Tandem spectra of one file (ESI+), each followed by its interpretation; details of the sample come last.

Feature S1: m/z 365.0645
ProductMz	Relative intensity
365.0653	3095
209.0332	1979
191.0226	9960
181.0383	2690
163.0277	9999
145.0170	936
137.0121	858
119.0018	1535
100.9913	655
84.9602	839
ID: Not annotated. Eluted at 172 s.

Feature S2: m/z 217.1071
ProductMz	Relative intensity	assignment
217.1069	6840
199.0964	1047	C10H15O4+ loss of H2O
173.0808	8778
156.0736	1003
155.0702	9999
129.0547	2070	C6H9O3+ loss of C4H8O2
111.0443	6254	C6H7O2+ loss of C4H10O3
101.0601	1489	C5H9O2+ loss of C5H8O3
89.0602	1050	C4H9O2+ loss of C6H8O3
83.0497	1575	C5H7O+ loss of C5H10O4
ID: Ion formula C10H17O5+; adduct and structure open. Possibly formed in the source. Confidence 0.99. Eluted at 174 s.

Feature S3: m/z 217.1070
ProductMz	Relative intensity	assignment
217.1069	6713
199.0964	978	C10H15O4+ loss of H2O
173.0808	8813
156.0736	1065
155.0702	9999
129.0547	2414	C6H9O3+ loss of C4H8O2
111.0443	5795	C6H7O2+ loss of C4H10O3
101.0601	1488	C5H9O2+ loss of C5H8O3
89.0602	1067	C4H9O2+ loss of C6H8O3
83.0497	1556	C5H7O+ loss of C5H10O4
ID: Ion formula C10H17O5+; adduct and structure open. Possibly formed in the source. Confidence 0.99. Eluted at 180 s.

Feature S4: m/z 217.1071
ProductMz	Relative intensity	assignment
217.1068	6669
174.0840	890
173.0807	8691
156.0735	1075
155.0701	9999
129.0547	2561	C6H9O3+ loss of C4H8O2
111.0443	5683	C6H7O2+ loss of C4H10O3
101.0600	1476	C5H9O2+ loss of C5H8O3
89.0602	984	C4H9O2+ loss of C6H8O3
83.0497	1590	C5H7O+ loss of C5H10O4
ID: Ion formula C10H17O5+; adduct and structure open. Possibly formed in the source. Confidence 0.99. Eluted at 186 s.

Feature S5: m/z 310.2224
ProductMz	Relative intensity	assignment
173.1176	659
149.0712	662
147.1014	3161	C7H15O3+ loss of C7H17NO3
133.0859	1267
129.0911	2160	C7H13O2+ loss of C7H19NO4
104.0791	642
103.0757	9999	C5H11O2+
89.0602	2030	C4H9O2+
87.0445	2793	C4H7O2+
85.0653	1693	C5H9O+
ID: Ion C14H32NO6+, likely [M+NH4]+ of C14H28O6; structure open. Likely class: Organooxygen compounds. Confidence 0.97. Eluted at 186 s.
Ranked candidates for C14H28O6 [M+NH4]+: C=CCOCCOCCOCCOCCOCCOC: 0.44 | something else: 0.56

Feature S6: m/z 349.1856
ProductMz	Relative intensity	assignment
349.1851	679	C16H29O8+ precursor
261.1329	1308	C12H21O6+ loss of C4H8O2
217.1068	2304
173.0807	4641
156.0735	990
155.0701	9999
127.0754	578	C7H11O2+
111.0443	2107	C6H7O2+
89.0602	738	C4H9O2+
83.0497	912	C5H7O+
ID: Ion C16H29O8+, likely [M+H]+ of C16H28O8; structure open. Confidence 0.91. Eluted at 186 s.

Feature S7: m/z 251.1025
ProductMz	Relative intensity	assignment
251.1024	9999	C12H15N2O4+ precursor
215.0809	732	C12H11N2O2+ loss of 2 H2O
207.1127	1007	C11H15N2O2+ loss of CO2
193.0607	4287	C9H9N2O3+ loss of C3H6O
189.1022	1008	C11H13N2O+ loss of CH2O3
187.0864	639	C11H11N2O+ loss of CH2O2 + H2O
176.0538	914
175.0501	8734	C9H7N2O2+ loss of C3H8O2
149.0710	1256	C8H9N2O+ loss of C4H6O3
147.0553	1361	C8H7N2O+ loss of C4H8O3
ID: Ion C12H15N2O4+, likely [M+H]+ of C12H14N2O4; structure open. Confidence 0.97. Eluted at 187 s.

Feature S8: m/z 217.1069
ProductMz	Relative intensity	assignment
217.1069	6318
199.0965	854	C10H15O4+ loss of H2O
173.0808	7826
156.0736	894
155.0702	9999
129.0547	1240	C6H9O3+ loss of C4H8O2
111.0443	6879	C6H7O2+ loss of C4H10O3
101.0601	1501	C5H9O2+ loss of C5H8O3
89.0602	976	C4H9O2+ loss of C6H8O3
83.0497	1597	C5H7O+ loss of C5H10O4
ID: Ion formula C10H17O5+; adduct and structure open. Possibly formed in the source. Confidence 0.99. Eluted at 191 s.

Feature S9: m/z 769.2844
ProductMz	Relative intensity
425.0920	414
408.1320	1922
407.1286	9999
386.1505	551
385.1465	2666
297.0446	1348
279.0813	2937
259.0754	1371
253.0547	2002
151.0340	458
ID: No annotation. Eluted at 191 s.

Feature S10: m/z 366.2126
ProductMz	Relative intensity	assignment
349.1853	3176	C16H29O8+ loss of NH3
219.1121	3579
218.1104	2461
217.1069	4538
175.0856	4926
174.0842	4333
173.0808	9999
156.0736	2436
155.0702	9037
111.0443	3132	C6H7O2+
ID: Ion formula C16H32NO8+; adduct and structure open. Confidence 1.00. Eluted at 192 s.

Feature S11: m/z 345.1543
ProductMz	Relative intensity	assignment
218.1103	387
217.1068	2900
174.0841	1037
173.0807	9999
156.0735	760
155.0701	7065
129.0547	770	C6H9O3+
111.0443	3942	C6H7O2+
101.0601	1080	C5H9O2+
83.0497	915	C5H7O+
ID: Ion formula C16H25O8+; adduct and structure open. Confidence 0.92. Eluted at 192 s.

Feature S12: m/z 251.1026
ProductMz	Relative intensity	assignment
251.1023	9999	C12H15N2O4+ precursor
215.0812	837	C12H11N2O2+ loss of 2 H2O
207.1126	1041	C11H15N2O2+ loss of CO2
193.0607	4538	C9H9N2O3+ loss of C3H6O
189.1021	951	C11H13N2O+ loss of CH2O3
187.0865	608	C11H11N2O+ loss of CH2O2 + H2O
176.0536	974
175.0501	8368	C9H7N2O2+ loss of C3H8O2
149.0709	992	C8H9N2O+ loss of C4H6O3
147.0551	1247	C8H7N2O+ loss of C4H8O3
ID: Ion C12H15N2O4+, likely [M+H]+ of C12H14N2O4; structure open. Confidence 0.99. Eluted at 195 s.

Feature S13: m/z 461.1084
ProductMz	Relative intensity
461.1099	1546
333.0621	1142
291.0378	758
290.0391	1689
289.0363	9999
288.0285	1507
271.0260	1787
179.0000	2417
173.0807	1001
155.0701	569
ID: No annotation. Eluted at 196 s.

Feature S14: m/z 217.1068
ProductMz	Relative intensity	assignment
217.1068	6923
199.0963	975	C10H15O4+ loss of H2O
173.0807	7719
156.0735	1101
155.0701	9999
129.0546	1941	C6H9O3+ loss of C4H8O2
111.0443	5771	C6H7O2+ loss of C4H10O3
101.0601	1326	C5H9O2+ loss of C5H8O3
89.0602	956	C4H9O2+ loss of C6H8O3
83.0497	1500	C5H7O+ loss of C5H10O4
ID: Ion formula C10H17O5+; adduct and structure open. Possibly formed in the source. Confidence 0.99. Eluted at 197 s.

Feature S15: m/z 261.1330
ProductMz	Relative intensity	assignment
261.1330	2051	C12H21O6+ precursor
217.1069	485
173.0808	2336
156.0735	1142
155.0702	9999
129.0546	531	C6H9O3+ loss of C6H12O3
127.0754	895	C7H11O2+ loss of C5H10O4
111.0443	1756	C6H7O2+ loss of C6H14O4
89.0602	464	C4H9O2+ loss of C8H12O4
83.0497	1181	C5H7O+ loss of C7H14O5
ID: Ion formula C12H21O6+; adduct and structure open. Possibly formed in the source. Confidence 0.91. Eluted at 198 s.

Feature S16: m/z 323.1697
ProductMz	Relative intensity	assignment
261.1329	679	C12H21O6+ loss of C2H6O2
218.1102	1356
217.1068	9999
199.0963	837
174.0841	654
173.0807	5956
156.0735	519
155.0701	4755
129.0546	787	C6H9O3+ loss of C8H18O5
111.0443	2968	C6H7O2+
ID: Ion formula C14H27O8+; adduct and structure open. Likely class: Fatty Acyls. Confidence 0.98. Eluted at 198 s.

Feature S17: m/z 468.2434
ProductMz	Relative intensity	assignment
434.2098	954
433.2066	3139	C20H33O10+ loss of H2O + NH3
389.1803	779	C18H29O9+ loss of C2H9NO2
261.1331	1171	C12H21O6+
218.1102	1206
217.1069	9999
174.0841	836
173.0808	8095
155.0702	7221
111.0443	2590	C6H7O2+
ID: Ion C20H38NO11+, likely [M+NH4]+ of C20H34O11; structure open. Likely class: Carboxylic acids and derivatives. Confidence 0.97. Eluted at 198 s.
Ranked candidates for C20H34O11 [M+NH4]+: O=C(O)CCCCC(=O)OCCOCCOCCOCCOC(=O)CCCCC(=O)O: 0.07 | O=C(CCCCC(=O)OCCOCCOC(=O)CCCCC(=O)OCCO)OCCO (in silico): 0.05 | something else: 0.88

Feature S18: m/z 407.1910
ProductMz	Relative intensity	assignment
389.1804	1059	C18H29O9+ loss of H2O
261.1331	1130	C12H21O6+ loss of C6H10O4
217.1069	1615
174.0841	1052
173.0808	9999
155.0702	3830
129.0547	379
111.0443	1600	C6H7O2+
101.0601	401	C5H9O2+
83.0497	384
ID: Ion C18H31O10+, likely [M+H]+ of C18H30O10; structure open. Likely class: Carboxylic acids and derivatives. Confidence 0.99. Eluted at 199 s.

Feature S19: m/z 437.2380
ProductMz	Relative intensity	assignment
261.1330	1761	C12H21O6+ loss of C8H16O4
217.1068	2162
173.0807	4960
156.0735	1125
155.0701	9999
137.0596	676	C8H9O2+
127.0754	637	C7H11O2+
111.0443	2411	C6H7O2+
89.0602	1726	C4H9O2+
83.0497	1049	C5H7O+
ID: Ion C20H37O10+, likely [M+H]+ of C20H36O10; structure open. Confidence 0.92. Eluted at 199 s.
Ranked candidates for C20H36O10 [M+H]+: O=C1CCCCC(=O)OCCOCCOCCOCCOCCOCCOCCO1 (in silico): 0.14 | something else: 0.86

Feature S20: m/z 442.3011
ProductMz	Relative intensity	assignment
442.3006	1462	C20H44NO9+ precursor
173.1171	1337	C9H17O3+
147.1015	3491	C7H15O3+
133.0859	1412
129.0911	2829	C7H13O2+
117.0911	709	C6H13O2+
103.0757	9999	C5H11O2+
89.0602	2311	C4H9O2+
87.0445	4165	C4H7O2+
85.0653	2036	C5H9O+
ID: Ion C20H44NO9+, likely [M+NH4]+ of C20H40O9; structure open. Likely class: Organooxygen compounds. Confidence 0.92. Eluted at 199 s.
Ranked candidates for C20H40O9 [M+NH4]+: C=CCOCCOCCOCCOCCOCCOCCOCCOCCOC: 0.44 | COCCOCCOCCOCCOCCOCCOCCC(=O)OC(C)(C)C: 0.04 | C=C(C)OCCOCCOCCOCCOCCOCCOCCOCCOC (in silico): 0.03 | something else: 0.49

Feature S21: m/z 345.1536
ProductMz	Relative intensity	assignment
218.1102	350
217.1068	2491
174.0841	1079
173.0807	9999
156.0735	719
155.0701	7309
129.0547	1223	C6H9O3+
111.0443	3593	C6H7O2+
101.0600	1157	C5H9O2+
83.0497	923	C5H7O+
ID: Ion formula C16H25O8+; adduct and structure open. Confidence 0.92. Eluted at 200 s.

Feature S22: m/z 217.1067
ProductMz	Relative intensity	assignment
217.1069	6205
199.0963	912	C10H15O4+ loss of H2O
173.0808	7270
156.0736	1160
155.0702	9999
129.0547	1302	C6H9O3+ loss of C4H8O2
111.0443	6259	C6H7O2+ loss of C4H10O3
101.0601	1315	C5H9O2+ loss of C5H8O3
89.0602	918	C4H9O2+ loss of C6H8O3
83.0497	1697	C5H7O+ loss of C5H10O4
ID: Ion formula C10H17O5+; adduct and structure open. Possibly formed in the source. Confidence 0.99. Eluted at 202 s.

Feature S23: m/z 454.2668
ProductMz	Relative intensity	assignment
454.2641	1409	C20H40NO10+ precursor
437.2378	2496	C20H37O10+ loss of NH3
261.1329	3283	C12H21O6+ loss of C8H19NO4
217.1068	4116
174.0840	1402
173.0807	7363
156.0735	1836
155.0701	9999
111.0443	2322	C6H7O2+
89.0602	1709	C4H9O2+
ID: Ion C20H40NO10+, likely [M+NH4]+ of C20H36O10; structure open. Likely class: Carboxylic acids and derivatives. Confidence 0.99. Eluted at 203 s.
Ranked candidates for C20H36O10 [M+NH4]+: O=C1CCCCC(=O)OCCOCCOCCOCCOCCOCCOCCO1 (in silico): 0.15 | something else: 0.85

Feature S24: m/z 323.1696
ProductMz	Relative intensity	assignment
261.1330	631	C12H21O6+ loss of C2H6O2
218.1102	1451
217.1069	9999
199.0964	891
174.0842	610
173.0808	5947
155.0702	4689
129.0547	735	C6H9O3+ loss of C8H18O5
111.0443	2876	C6H7O2+
101.0600	489	C5H9O2+
ID: Ion formula C14H27O8+; adduct and structure open. Likely class: Fatty Acyls. Confidence 0.98. Eluted at 203 s.

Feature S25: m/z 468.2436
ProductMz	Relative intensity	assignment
433.2064	3466	C20H33O10+ loss of H2O + NH3
261.1330	1221	C12H21O6+
218.1101	1234
217.1069	9999
173.0808	8305
155.0701	7074
111.0443	2578	C6H7O2+
103.0757	2846	C5H11O2+
89.0602	1048	C4H9O2+
87.0445	1472	C4H7O2+
ID: Ion C20H38NO11+, likely [M+NH4]+ of C20H34O11; structure open. Likely class: Carboxylic acids and derivatives. Confidence 0.97. Eluted at 204 s.
Ranked candidates for C20H34O11 [M+NH4]+: O=C(O)CCCCC(=O)OCCOCCOCCOCCOC(=O)CCCCC(=O)O: 0.07 | O=C(CCCCC(=O)OCCOCCOC(=O)CCCCC(=O)OCCO)OCCO (in silico): 0.05 | something else: 0.88

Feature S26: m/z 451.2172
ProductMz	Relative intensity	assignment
433.2066	1970	C20H33O10+ loss of H2O
261.1329	958	C12H21O6+ loss of C8H14O5
218.1102	1152
217.1069	8505
174.0841	787
173.0808	9369
156.0736	939
155.0702	9999
129.0547	817	C6H9O3+
111.0443	3762	C6H7O2+
ID: Ion C20H35O11+, likely [M+H]+ of C20H34O11; structure open. Likely class: Carboxylic acids and derivatives. Confidence 1.00. Eluted at 204 s.
Ranked candidates for C20H34O11 [M+H]+: O=C(O)CCCCC(=O)OCCOCCOC(=O)CCCCC(=O)OCCOCCO (in silico): 0.08 | O=C(CCCCC(=O)OCCOCCOC(=O)CCCCC(=O)OCCO)OCCO (in silico): 0.06 | something else: 0.86

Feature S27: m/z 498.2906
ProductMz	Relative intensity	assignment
498.2904	1520	C22H44NO11+ precursor
481.2640	2037	C22H41O11+ loss of NH3
305.1592	1660	C14H25O7+ loss of C8H19NO4
261.1330	3933	C12H21O6+
217.1069	3493
173.0808	6845
155.0702	9999
133.0859	1410
111.0443	2123	C6H7O2+
89.0602	2553	C4H9O2+
ID: Ion C22H44NO11+, likely [M+NH4]+ of C22H40O11; structure open. Likely class: Carboxylic acids and derivatives. Confidence 0.92. Eluted at 204 s.

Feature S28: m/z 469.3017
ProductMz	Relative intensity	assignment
217.1069	2595
173.0808	2362
155.0702	2180
147.1015	2053	C7H15O3+
133.0859	1310
129.0911	2159	C7H13O2+
103.0757	9999	C5H11O2+
89.0602	2851	C4H9O2+
87.0446	4909	C4H7O2+
85.0653	2436	C5H9O+
ID: Ion formula C22H45O10+; adduct and structure open. This ion alone may not settle the call. Confidence 0.96. Eluted at 205 s.

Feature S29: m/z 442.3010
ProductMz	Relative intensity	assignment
442.3008	1814	C20H44NO9+ precursor
173.1172	1388	C9H17O3+
147.1015	3896	C7H15O3+
133.0860	1562
129.0911	2854	C7H13O2+
104.0790	705
103.0757	9999	C5H11O2+
89.0602	2330	C4H9O2+
87.0446	4011	C4H7O2+
85.0653	1991	C5H9O+
ID: Ion C20H44NO9+, likely [M+NH4]+ of C20H40O9; structure open. Likely class: Organooxygen compounds. Confidence 0.92. Eluted at 205 s.
Ranked candidates for C20H40O9 [M+NH4]+: C=CCOCCOCCOCCOCCOCCOCCOCCOCCOC: 0.44 | COCCOCCOCCOCCOCCOCCOCCC(=O)OC(C)(C)C: 0.04 | C=C(C)OCCOCCOCCOCCOCCOCCOCCOCCOC (in silico): 0.03 | something else: 0.49

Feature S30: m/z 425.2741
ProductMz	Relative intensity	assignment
173.1172	432	C9H17O3+
147.1015	1859	C7H15O3+
133.0859	1227
129.0911	1783	C7H13O2+
117.0913	593	C6H13O2+
104.0791	593
103.0757	9999	C5H11O2+
89.0602	2575	C4H9O2+
87.0446	4707	C4H7O2+
85.0653	2438	C5H9O+
ID: Ion C20H41O9+, likely [M+H]+ of C20H40O9; structure open. Likely class: Organooxygen compounds. Confidence 0.93. Eluted at 205 s.
Ranked candidates for C20H40O9 [M+H]+: C=CCOCCOCCOCCOCCOCCOCCOCCOCCOC: 0.47 | C=C(C)OCCOCCOCCOCCOCCOCCOCCOCCOC (in silico): 0.03 | something else: 0.50

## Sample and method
Organism or sample type: Homo sapiens
Acquired on: Q Exactive
Study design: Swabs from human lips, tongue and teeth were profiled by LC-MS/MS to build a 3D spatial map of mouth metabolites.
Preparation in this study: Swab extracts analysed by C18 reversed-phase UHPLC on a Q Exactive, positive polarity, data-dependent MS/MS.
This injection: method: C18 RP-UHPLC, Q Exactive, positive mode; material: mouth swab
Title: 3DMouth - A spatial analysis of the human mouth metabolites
Tags: Human, Swab, Mouth, Teeth
MassIVE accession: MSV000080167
